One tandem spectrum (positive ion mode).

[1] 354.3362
81.0690 = 10 "C6H9+"; 83.0856 = 23 "C6H11+"; 93.0694 = 11 "C7H9+"; 95.0857 = 18 "C7H11+"; 97.1000 = 22 "C7H13+"; 109.1001 = 12 "C8H13+"; 135.1174 = 10 "C10H15+"; 165.1269 = 9 "C11H17O+"; 175.1458 = 13; 184.1732 = 9; 193.1577 = 22 "C13H21O+"; 212.2008 = 30 "C13H26NO+"; 228.1956 = 16 "C13H26NO2+"; 240.2335 = 12; 301.2894 = 36 "C22H37+ (loss of 2 H2O + NH3)"; 309.3162 = 10; 319.2985 = 99 "C22H39O+ (loss of H2O + NH3)"; 320.3042 = 29; 336.3263 = 100 "C22H42NO+ (loss of H2O)"; 337.3241 = 30; 338.3298 = 12; 354.3349 = 52 "C22H44NO2+ precursor"
Best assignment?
Ion C22H44NO2+, likely [M+H]+ of C22H43NO2; structure open. RT = 6.2 min.
Candidates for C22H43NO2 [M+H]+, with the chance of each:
0.07 22-aminodocos-13-enoic acid, NCCCCCCCCC=CCCCCCCCCCCCC(=O)O
0.93 other

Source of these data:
Instrument: maXis
Method: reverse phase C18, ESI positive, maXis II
Run type: blank
Title: twin study
